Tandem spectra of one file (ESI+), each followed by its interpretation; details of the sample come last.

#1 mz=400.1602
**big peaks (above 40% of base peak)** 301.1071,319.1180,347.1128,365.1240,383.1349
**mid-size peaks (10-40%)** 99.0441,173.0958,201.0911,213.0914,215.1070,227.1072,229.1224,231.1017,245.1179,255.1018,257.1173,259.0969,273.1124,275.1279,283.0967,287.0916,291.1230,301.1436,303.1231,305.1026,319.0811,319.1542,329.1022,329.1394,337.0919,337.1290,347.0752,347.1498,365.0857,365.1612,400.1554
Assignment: Ion formula C18H26NO9+; adduct and structure open. Estimated probability 1.00. tR 202 s.
Fragment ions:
m/z 99.0441 C5H7O2+
m/z 173.0958 C12H13O+
m/z 201.0911 C13H13O2+
m/z 213.0914 C14H13O2+
m/z 215.1070 C14H15O2+
m/z 227.1072 C15H15O2+
m/z 229.1224 C15H17O2+
m/z 231.1017 C14H15O3+
m/z 245.1179 C15H17O3+
m/z 255.1018 C16H15O3+
m/z 257.1173 C16H17O3+
m/z 259.0969 C15H15O4+
m/z 273.1124 C16H17O4+
m/z 275.1279 C16H19O4+
m/z 283.0967 C17H15O4+
m/z 287.0916 C16H15O5+
m/z 291.1230 C16H19O5+
m/z 301.1071 C17H17O5+ loss of CH9NO4
m/z 303.1231 C17H19O5+ loss of CH7NO4
m/z 305.1026 C16H17O6+ loss of C2H9NO3
m/z 319.0811 C16H15O7+ loss of C2H11NO2
m/z 319.1180 C17H19O6+ loss of CH7NO3
m/z 329.1022 C18H17O6+ loss of H9NO3
m/z 337.0919 C16H17O8+ loss of C2H9NO
m/z 337.1290 C17H21O7+ loss of CH5NO2
m/z 347.1128 C18H19O7+ loss of 2 H2O + NH3
m/z 365.1240 C18H21O8+ loss of H2O + NH3
m/z 383.1349 C18H23O9+ loss of NH3

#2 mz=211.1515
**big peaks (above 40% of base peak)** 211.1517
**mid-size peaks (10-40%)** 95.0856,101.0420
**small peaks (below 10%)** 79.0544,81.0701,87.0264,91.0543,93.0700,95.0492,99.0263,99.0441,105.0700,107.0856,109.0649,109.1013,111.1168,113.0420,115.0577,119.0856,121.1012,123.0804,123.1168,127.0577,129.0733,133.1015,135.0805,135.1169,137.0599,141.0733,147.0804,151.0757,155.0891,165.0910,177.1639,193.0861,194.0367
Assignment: Ion formula C13H23S+; adduct and structure open. Estimated probability 0.99. tR 203 s.
Fragment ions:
m/z 79.0544 C6H7+
m/z 81.0701 C6H9+
m/z 87.0264 C4H7S+
m/z 91.0543 C7H7+
m/z 93.0700 C7H9+
m/z 95.0856 C7H11+
m/z 99.0263 C5H7S+
m/z 101.0420 C5H9S+
m/z 105.0700 C8H9+
m/z 107.0856 C8H11+
m/z 109.1013 C8H13+
m/z 111.1168 C8H15+
m/z 113.0420 C6H9S+ loss of C7H14
m/z 115.0577 C6H11S+ loss of C7H12
m/z 119.0856 C9H11+ loss of C4H12S
m/z 121.1012 C9H13+ loss of C4H10S
m/z 123.1168 C9H15+ loss of C4H8S
m/z 127.0577 C7H11S+ loss of C6H12
m/z 129.0733 C7H13S+ loss of C6H10
m/z 133.1015 C10H13+ loss of C3H10S
m/z 135.1169 C10H15+ loss of C3H8S
m/z 141.0733 C8H13S+ loss of C5H10
m/z 155.0891 C9H15S+ loss of C4H8
m/z 177.1639 C13H21+ loss of H2S
m/z 211.1517 C13H23S+ (precursor)

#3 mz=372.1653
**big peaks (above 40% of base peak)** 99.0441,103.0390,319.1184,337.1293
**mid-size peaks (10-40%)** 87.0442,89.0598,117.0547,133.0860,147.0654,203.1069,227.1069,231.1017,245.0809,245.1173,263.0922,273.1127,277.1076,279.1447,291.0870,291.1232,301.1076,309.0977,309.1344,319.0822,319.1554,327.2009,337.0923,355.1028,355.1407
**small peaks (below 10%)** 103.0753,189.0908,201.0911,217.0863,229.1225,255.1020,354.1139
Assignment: C17H26NO8+; most likely C17H22O8 as [M+NH4]+. No structure assigned. Estimated probability 1.00. tR 203 s.
Fragment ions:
m/z 87.0442 C4H7O2+
m/z 89.0598 C4H9O2+
m/z 99.0441 C5H7O2+
m/z 103.0390 C4H7O3+
m/z 103.0753 C5H11O2+
m/z 117.0547 C5H9O3+
m/z 133.0860 C6H13O3+
m/z 147.0654 C6H11O4+
m/z 189.0908 C12H13O2+
m/z 201.0911 C13H13O2+
m/z 203.1069 C13H15O2+
m/z 227.1069 C15H15O2+
m/z 229.1225 C15H17O2+
m/z 231.1017 C14H15O3+
m/z 245.0809 C14H13O4+
m/z 245.1173 C15H17O3+
m/z 255.1020 C16H15O3+
m/z 263.0922 C14H15O5+
m/z 273.1127 C16H17O4+ loss of CH9NO4
m/z 277.1076 C15H17O5+ loss of C2H9NO3
m/z 279.1447 C12H23O7+ loss of C5H3NO
m/z 291.0870 C15H15O6+ loss of C2H11NO2
m/z 291.1232 C16H19O5+ loss of CH7NO3
m/z 301.1076 C17H17O5+ loss of H9NO3
m/z 309.0977 C15H17O7+ loss of C2H9NO
m/z 309.1344 C16H21O6+ loss of CH5NO2
m/z 319.1184 C17H19O6+ loss of 2 H2O + NH3
m/z 337.1293 C17H21O7+ loss of H2O + NH3

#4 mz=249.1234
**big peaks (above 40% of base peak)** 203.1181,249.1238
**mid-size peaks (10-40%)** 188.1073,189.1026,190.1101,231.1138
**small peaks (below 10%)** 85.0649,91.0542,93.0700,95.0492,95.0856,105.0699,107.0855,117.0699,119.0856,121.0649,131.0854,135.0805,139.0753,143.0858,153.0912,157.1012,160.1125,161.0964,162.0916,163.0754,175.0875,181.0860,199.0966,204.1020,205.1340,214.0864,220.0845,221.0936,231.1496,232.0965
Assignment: Ion formula C13H17N2O3+; adduct and structure open. Estimated probability 0.99. tR 209 s.
Fragment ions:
m/z 93.0700 C7H9+
m/z 135.0805 C9H11O+
m/z 153.0912 C9H13O2+ loss of C4H4N2O
m/z 175.0875 C10H11N2O+ loss of C3H6O2
m/z 181.0860 C10H13O3+ loss of C3H4N2
m/z 188.1073 C12H14NO+ loss of CH3NO2
m/z 189.1026 C11H13N2O+ loss of C2H4O2
m/z 190.1101 C11H14N2O+•
m/z 203.1181 C12H15N2O+ loss of CH2O2
m/z 205.1340 C12H17N2O+ loss of CO2
m/z 214.0864 C13H12NO2+ loss of H2O + NH3
m/z 231.1138 C13H15N2O2+ loss of H2O
m/z 249.1238 C13H17N2O3+ (precursor)

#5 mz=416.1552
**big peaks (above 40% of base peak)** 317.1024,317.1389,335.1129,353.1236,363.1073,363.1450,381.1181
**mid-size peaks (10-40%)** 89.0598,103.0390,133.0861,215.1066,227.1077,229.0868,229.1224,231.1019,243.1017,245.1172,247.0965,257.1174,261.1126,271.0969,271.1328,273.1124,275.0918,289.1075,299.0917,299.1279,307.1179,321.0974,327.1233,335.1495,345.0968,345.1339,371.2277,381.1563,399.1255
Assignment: C18H26NO10+; most likely C18H22O10 as [M+NH4]+. No structure assigned. Estimated probability 0.98. tR 210 s.
Fragment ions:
m/z 89.0598 C4H9O2+
m/z 103.0390 C4H7O3+
m/z 133.0861 C6H13O3+
m/z 215.1066 C14H15O2+
m/z 227.1077 C15H15O2+
m/z 229.1224 C15H17O2+
m/z 231.1019 C14H15O3+
m/z 243.1017 C15H15O3+
m/z 245.1172 C15H17O3+
m/z 247.0965 C14H15O4+
m/z 257.1174 C16H17O3+
m/z 261.1126 C15H17O4+
m/z 271.0969 C16H15O4+
m/z 271.1328 C17H19O3+
m/z 273.1124 C16H17O4+
m/z 275.0918 C15H15O5+
m/z 289.1075 C16H17O5+
m/z 299.0917 C17H15O5+
m/z 307.1179 C16H19O6+
m/z 317.1024 C17H17O6+ loss of CH9NO4
m/z 321.0974 C16H17O7+ loss of C2H9NO3
m/z 335.1129 C17H19O7+ loss of CH7NO3
m/z 345.0968 C18H17O7+ loss of H9NO3
m/z 353.1236 C17H21O8+ loss of CH5NO2
m/z 363.1073 C18H19O8+ loss of 2 H2O + NH3
m/z 381.1181 C18H21O9+ loss of H2O + NH3

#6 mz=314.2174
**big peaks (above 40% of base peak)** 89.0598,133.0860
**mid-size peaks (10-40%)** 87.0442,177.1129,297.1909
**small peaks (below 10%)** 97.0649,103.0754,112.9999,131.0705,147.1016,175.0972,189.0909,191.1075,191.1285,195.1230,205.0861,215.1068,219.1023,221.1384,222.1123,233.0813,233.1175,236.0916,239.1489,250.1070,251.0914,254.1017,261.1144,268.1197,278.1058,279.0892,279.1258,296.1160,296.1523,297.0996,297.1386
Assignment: C13H32NO7+; most likely C13H28O7 as [M+NH4]+. No structure assigned. Estimated probability 1.00. tR 210 s.
Fragment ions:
m/z 87.0442 C4H7O2+
m/z 89.0598 C4H9O2+
m/z 103.0754 C5H11O2+
m/z 133.0860 C6H13O3+
m/z 221.1384 C10H21O5+ loss of C3H11NO2
m/z 239.1489 C10H23O6+ loss of C3H9NO
m/z 297.1909 C13H29O7+ loss of NH3

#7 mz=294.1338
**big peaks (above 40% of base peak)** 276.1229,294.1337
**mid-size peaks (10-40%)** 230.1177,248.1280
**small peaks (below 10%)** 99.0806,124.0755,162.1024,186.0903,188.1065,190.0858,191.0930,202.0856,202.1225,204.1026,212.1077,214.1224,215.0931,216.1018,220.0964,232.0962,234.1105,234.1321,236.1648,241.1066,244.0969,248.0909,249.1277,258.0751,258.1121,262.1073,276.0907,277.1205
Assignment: C15H20NO5+; most likely C15H19NO5 as [M+H]+. No structure assigned. Estimated probability 0.93. tR 211 s.
Fragment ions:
m/z 230.1177 C14H16NO2+ loss of CH2O2 + H2O
m/z 248.1280 C14H18NO3+ loss of CH2O2
m/z 258.1121 C15H16NO3+ loss of 2 H2O
m/z 276.1229 C15H18NO4+ loss of H2O
m/z 294.1337 C15H20NO5+ (precursor)

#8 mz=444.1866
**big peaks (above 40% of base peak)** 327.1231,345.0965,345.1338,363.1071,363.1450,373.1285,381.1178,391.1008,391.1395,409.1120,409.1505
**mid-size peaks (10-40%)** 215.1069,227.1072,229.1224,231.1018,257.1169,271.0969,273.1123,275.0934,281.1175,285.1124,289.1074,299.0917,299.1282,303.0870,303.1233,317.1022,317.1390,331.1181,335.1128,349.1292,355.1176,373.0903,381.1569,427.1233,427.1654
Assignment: C20H30NO10+; most likely C20H26O10 as [M+NH4]+. No structure assigned. Estimated probability 0.99. tR 220 s.
Fragment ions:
m/z 215.1069 C14H15O2+
m/z 227.1072 C15H15O2+
m/z 229.1224 C15H17O2+
m/z 231.1018 C14H15O3+
m/z 281.1175 C18H17O3+
m/z 285.1124 C17H17O4+
m/z 299.0917 C17H15O5+
m/z 299.1282 C18H19O4+
m/z 303.1233 C17H19O5+
m/z 317.1022 C17H17O6+
m/z 317.1390 C18H21O5+
m/z 327.1231 C19H19O5+
m/z 331.1181 C18H19O6+
m/z 335.1128 C17H19O7+
m/z 345.0965 C18H17O7+ loss of C2H13NO3
m/z 345.1338 C19H21O6+ loss of CH9NO4
m/z 349.1292 C18H21O7+ loss of C2H9NO3
m/z 355.1176 C20H19O6+ loss of H11NO4
m/z 363.1071 C18H19O8+ loss of C2H11NO2
m/z 363.1450 C19H23O7+ loss of CH7NO3
m/z 373.1285 C20H21O7+ loss of H9NO3
m/z 381.1178 C18H21O9+ loss of C2H9NO
m/z 391.1395 C20H23O8+ loss of 2 H2O + NH3
m/z 409.1505 C20H25O9+ loss of H2O + NH3

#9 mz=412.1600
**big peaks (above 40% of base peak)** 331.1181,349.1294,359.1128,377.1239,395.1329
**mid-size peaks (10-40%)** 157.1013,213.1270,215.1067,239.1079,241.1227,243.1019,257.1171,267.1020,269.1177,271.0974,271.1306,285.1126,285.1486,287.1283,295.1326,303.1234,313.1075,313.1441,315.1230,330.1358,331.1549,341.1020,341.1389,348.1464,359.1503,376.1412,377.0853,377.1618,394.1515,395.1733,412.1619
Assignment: C19H26NO9+; most likely C19H22O9 as [M+NH4]+. No structure assigned. Estimated probability 0.91. tR 221 s.
Fragment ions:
m/z 157.1013 C12H13+
m/z 213.1270 C15H17O+
m/z 215.1067 C14H15O2+
m/z 241.1227 C16H17O2+
m/z 243.1019 C15H15O3+
m/z 257.1171 C16H17O3+
m/z 267.1020 C17H15O3+
m/z 269.1177 C17H17O3+
m/z 271.0974 C16H15O4+
m/z 285.1126 C17H17O4+
m/z 285.1486 C18H21O3+
m/z 287.1283 C17H19O4+
m/z 303.1234 C17H19O5+
m/z 313.1075 C18H17O5+ loss of CH9NO4
m/z 315.1230 C18H19O5+ loss of CH7NO4
m/z 331.1181 C18H19O6+ loss of CH7NO3
m/z 341.1020 C19H17O6+ loss of H9NO3
m/z 349.1294 C18H21O7+ loss of CH5NO2
m/z 359.1128 C19H19O7+ loss of 2 H2O + NH3
m/z 377.1239 C19H21O8+ loss of H2O + NH3
m/z 395.1329 C19H23O9+ loss of NH3
m/z 412.1619 C19H26NO9+ (precursor)

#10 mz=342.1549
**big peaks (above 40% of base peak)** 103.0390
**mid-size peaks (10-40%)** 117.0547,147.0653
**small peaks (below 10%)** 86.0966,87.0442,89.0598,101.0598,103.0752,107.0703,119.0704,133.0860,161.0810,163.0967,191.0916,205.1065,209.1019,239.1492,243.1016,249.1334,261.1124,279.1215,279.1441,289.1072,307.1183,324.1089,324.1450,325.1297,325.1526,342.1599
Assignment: Ion formula C16H24NO7+; adduct and structure open. Estimated probability 0.97. tR 225 s.
Fragment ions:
m/z 87.0442 C4H7O2+
m/z 89.0598 C4H9O2+
m/z 103.0390 C4H7O3+
m/z 117.0547 C5H9O3+
m/z 147.0653 C6H11O4+

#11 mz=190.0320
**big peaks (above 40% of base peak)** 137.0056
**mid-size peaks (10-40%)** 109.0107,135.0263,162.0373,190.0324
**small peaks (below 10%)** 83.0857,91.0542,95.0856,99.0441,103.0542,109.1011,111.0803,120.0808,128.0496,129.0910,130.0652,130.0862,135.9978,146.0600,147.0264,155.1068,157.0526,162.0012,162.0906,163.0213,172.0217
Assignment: Ion formula C10H8NOS+; adduct and structure open. Estimated probability 0.99. tR 229 s.
Fragment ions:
m/z 109.0107 C6H5S+ loss of C4H3NO
m/z 135.0263 C8H7S+ loss of C2HNO
m/z 137.0056 C7H5OS+ loss of C3H3N
m/z 162.0373 C9H8NS+ loss of CO
m/z 163.0213 C9H7OS+ loss of HCN
m/z 172.0217 C10H6NS+ loss of H2O
m/z 190.0324 C10H8NOS+ (precursor)

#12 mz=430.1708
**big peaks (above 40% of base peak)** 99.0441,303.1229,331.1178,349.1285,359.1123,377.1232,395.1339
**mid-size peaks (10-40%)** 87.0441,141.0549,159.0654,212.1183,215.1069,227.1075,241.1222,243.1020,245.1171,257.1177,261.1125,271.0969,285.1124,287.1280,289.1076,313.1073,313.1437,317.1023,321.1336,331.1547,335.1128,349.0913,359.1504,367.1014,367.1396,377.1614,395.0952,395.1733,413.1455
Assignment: C19H28NO10+; most likely C19H24O10 as [M+NH4]+. No structure assigned. Estimated probability 0.97. tR 230 s.
Fragment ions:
m/z 87.0441 C4H7O2+
m/z 99.0441 C5H7O2+
m/z 141.0549 C7H9O3+
m/z 159.0654 C7H11O4+
m/z 215.1069 C14H15O2+
m/z 227.1075 C15H15O2+
m/z 241.1222 C16H17O2+
m/z 245.1171 C15H17O3+
m/z 257.1177 C16H17O3+
m/z 261.1125 C15H17O4+
m/z 271.0969 C16H15O4+
m/z 285.1124 C17H17O4+
m/z 287.1280 C17H19O4+
m/z 289.1076 C16H17O5+
m/z 303.1229 C17H19O5+
m/z 313.1073 C18H17O5+
m/z 317.1023 C17H17O6+
m/z 321.1336 C17H21O6+
m/z 331.1178 C18H19O6+ loss of CH9NO4
m/z 335.1128 C17H19O7+ loss of C2H9NO3
m/z 349.0913 C17H17O8+ loss of C2H11NO2
m/z 349.1285 C18H21O7+ loss of CH7NO3
m/z 359.1123 C19H19O7+ loss of H9NO3
m/z 367.1396 C18H23O8+ loss of CH5NO2
m/z 377.1232 C19H21O8+ loss of 2 H2O + NH3
m/z 395.1339 C19H23O9+ loss of H2O + NH3
m/z 413.1455 C19H25O10+ loss of NH3

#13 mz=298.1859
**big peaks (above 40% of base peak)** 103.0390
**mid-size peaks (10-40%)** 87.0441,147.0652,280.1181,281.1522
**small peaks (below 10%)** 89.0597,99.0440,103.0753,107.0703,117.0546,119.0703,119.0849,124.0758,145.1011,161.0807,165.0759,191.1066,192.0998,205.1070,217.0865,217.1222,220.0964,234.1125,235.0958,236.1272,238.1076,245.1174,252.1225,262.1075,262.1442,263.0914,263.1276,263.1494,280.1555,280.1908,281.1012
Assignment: C12H28NO7+; most likely C12H24O7 as [M+NH4]+. No structure assigned. Estimated probability 0.98. tR 231 s.
Fragment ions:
m/z 87.0441 C4H7O2+
m/z 89.0597 C4H9O2+
m/z 103.0390 C4H7O3+
m/z 107.0703 C4H11O3+
m/z 117.0546 C5H9O3+
m/z 119.0703 C5H11O3+
m/z 147.0652 C6H11O4+

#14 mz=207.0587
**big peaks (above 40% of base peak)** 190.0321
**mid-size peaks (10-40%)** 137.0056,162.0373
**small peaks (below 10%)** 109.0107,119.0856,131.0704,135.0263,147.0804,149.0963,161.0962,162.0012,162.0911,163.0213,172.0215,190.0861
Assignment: Ion formula C10H11N2OS+; adduct and structure open. Estimated probability 1.00. tR 232 s.
Fragment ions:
m/z 137.0056 C7H5OS+ loss of C3H6N2
m/z 162.0373 C9H8NS+ loss of CH3NO
m/z 190.0321 C10H8NOS+ loss of NH3

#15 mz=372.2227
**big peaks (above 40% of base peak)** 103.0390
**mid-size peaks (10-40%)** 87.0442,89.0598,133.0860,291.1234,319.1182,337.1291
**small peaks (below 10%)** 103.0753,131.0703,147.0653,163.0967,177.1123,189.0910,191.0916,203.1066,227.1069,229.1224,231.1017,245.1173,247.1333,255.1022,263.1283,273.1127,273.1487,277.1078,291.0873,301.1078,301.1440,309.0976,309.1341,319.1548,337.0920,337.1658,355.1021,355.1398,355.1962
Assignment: C15H34NO9+; most likely C15H30O9 as [M+NH4]+. No structure assigned. Estimated probability 0.99. tR 234 s.
Fragment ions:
m/z 87.0442 C4H7O2+
m/z 89.0598 C4H9O2+
m/z 103.0390 C4H7O3+
m/z 131.0703 C6H11O3+
m/z 133.0860 C6H13O3+
m/z 147.0653 C6H11O4+
m/z 355.1962 C15H31O9+ loss of NH3

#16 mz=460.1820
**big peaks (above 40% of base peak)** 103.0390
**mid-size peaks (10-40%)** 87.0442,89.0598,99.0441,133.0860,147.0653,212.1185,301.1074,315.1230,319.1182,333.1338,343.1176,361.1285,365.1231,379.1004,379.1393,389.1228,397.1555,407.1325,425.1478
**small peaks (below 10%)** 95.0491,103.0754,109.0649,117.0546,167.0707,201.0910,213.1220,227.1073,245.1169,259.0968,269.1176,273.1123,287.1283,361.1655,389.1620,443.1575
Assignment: C20H30NO11+; most likely C20H26O11 as [M+NH4]+. No structure assigned. Estimated probability 0.91. tR 238 s.
Fragment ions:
m/z 87.0442 C4H7O2+
m/z 89.0598 C4H9O2+
m/z 95.0491 C6H7O+
m/z 99.0441 C5H7O2+
m/z 103.0390 C4H7O3+
m/z 103.0754 C5H11O2+
m/z 109.0649 C7H9O+
m/z 117.0546 C5H9O3+
m/z 133.0860 C6H13O3+
m/z 147.0653 C6H11O4+
m/z 167.0707 C9H11O3+
m/z 201.0910 C13H13O2+
m/z 227.1073 C15H15O2+
m/z 245.1169 C15H17O3+
m/z 269.1176 C17H17O3+
m/z 287.1283 C17H19O4+
m/z 301.1074 C17H17O5+
m/z 315.1230 C18H19O5+
m/z 319.1182 C17H19O6+
m/z 333.1338 C18H21O6+
m/z 343.1176 C19H19O6+
m/z 361.1285 C19H21O7+ loss of CH9NO4
m/z 365.1231 C18H21O8+ loss of C2H9NO3
m/z 379.1393 C19H23O8+ loss of CH7NO3
m/z 389.1228 C20H21O8+ loss of H9NO3

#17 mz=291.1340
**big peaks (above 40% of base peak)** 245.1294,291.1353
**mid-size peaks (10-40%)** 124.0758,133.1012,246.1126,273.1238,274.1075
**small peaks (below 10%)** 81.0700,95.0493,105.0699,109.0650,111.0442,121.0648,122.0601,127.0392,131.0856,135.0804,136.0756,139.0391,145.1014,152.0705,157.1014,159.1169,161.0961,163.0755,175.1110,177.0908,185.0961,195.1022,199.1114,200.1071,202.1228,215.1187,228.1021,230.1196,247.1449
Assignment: Ion formula C15H19N2O4+; adduct and structure open. Estimated probability 0.99. tR 239 s.
Fragment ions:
m/z 81.0700 C6H9+
m/z 95.0493 C6H7O+
m/z 105.0699 C8H9+
m/z 109.0650 C7H9O+
m/z 111.0442 C6H7O2+
m/z 121.0648 C8H9O+
m/z 122.0601 C7H8NO+
m/z 124.0758 C7H10NO+
m/z 127.0392 C6H7O3+
m/z 131.0856 C10H11+
m/z 133.1012 C10H13+
m/z 135.0804 C9H11O+
m/z 136.0756 C8H10NO+
m/z 139.0391 C7H7O3+
m/z 145.1014 C11H13+
m/z 152.0705 C8H10NO2+
m/z 157.1014 C12H13+
m/z 159.1169 C12H15+
m/z 161.0961 C11H13O+
m/z 163.0755 C10H11O2+
m/z 175.1110 C12H15O+
m/z 177.0908 C11H13O2+
m/z 185.0961 C13H13O+
m/z 195.1022 C11H15O3+ loss of C4H4N2O
m/z 199.1114 C14H15O+ loss of CH4N2O3
m/z 200.1071 C13H14NO+ loss of C2H5NO3
m/z 202.1228 C13H16NO+ loss of C2H3NO3
m/z 215.1187 C13H15N2O+ loss of C2H4O3
m/z 228.1021 C14H14NO2+ loss of CH5NO2
m/z 245.1294 C14H17N2O2+ loss of CH2O2
m/z 246.1126 C14H16NO3+ loss of CH3NO
m/z 247.1449 C14H19N2O2+ loss of CO2
m/z 273.1238 C15H17N2O3+ loss of H2O
m/z 274.1075 C15H16NO4+ loss of NH3
m/z 291.1353 C15H19N2O4+ (precursor)

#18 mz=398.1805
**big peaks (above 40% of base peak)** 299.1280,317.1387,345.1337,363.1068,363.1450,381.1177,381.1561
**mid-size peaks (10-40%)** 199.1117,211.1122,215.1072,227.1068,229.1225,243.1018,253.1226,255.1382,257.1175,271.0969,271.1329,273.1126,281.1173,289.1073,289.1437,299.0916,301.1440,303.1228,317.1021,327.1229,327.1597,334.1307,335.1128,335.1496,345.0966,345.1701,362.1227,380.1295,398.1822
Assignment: C19H28NO8+; most likely C19H24O8 as [M+NH4]+. No structure assigned. Estimated probability 0.99. tR 241 s.
Fragment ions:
m/z 199.1117 C14H15O+
m/z 211.1122 C15H15O+
m/z 215.1072 C14H15O2+
m/z 229.1225 C15H17O2+
m/z 253.1226 C17H17O2+
m/z 255.1382 C17H19O2+
m/z 257.1175 C16H17O3+
m/z 271.0969 C16H15O4+
m/z 271.1329 C17H19O3+
m/z 273.1126 C16H17O4+
m/z 281.1173 C18H17O3+
m/z 289.1073 C16H17O5+
m/z 289.1437 C17H21O4+
m/z 299.0916 C17H15O5+ loss of C2H13NO3
m/z 299.1280 C18H19O4+ loss of CH9NO4
m/z 301.1440 C18H21O4+ loss of CH7NO4
m/z 303.1228 C17H19O5+ loss of C2H9NO3
m/z 317.1021 C17H17O6+ loss of C2H11NO2
m/z 317.1387 C18H21O5+ loss of CH7NO3
m/z 327.1229 C19H19O5+ loss of H9NO3
m/z 335.1128 C17H19O7+ loss of C2H9NO
m/z 335.1496 C18H23O6+ loss of CH5NO2
m/z 345.1337 C19H21O6+ loss of 2 H2O + NH3
m/z 363.1450 C19H23O7+ loss of H2O + NH3
m/z 398.1822 C19H28NO8+ (precursor)

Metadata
Source given for the study: environmental samples
Mass spectrometer: Q Exactive
Study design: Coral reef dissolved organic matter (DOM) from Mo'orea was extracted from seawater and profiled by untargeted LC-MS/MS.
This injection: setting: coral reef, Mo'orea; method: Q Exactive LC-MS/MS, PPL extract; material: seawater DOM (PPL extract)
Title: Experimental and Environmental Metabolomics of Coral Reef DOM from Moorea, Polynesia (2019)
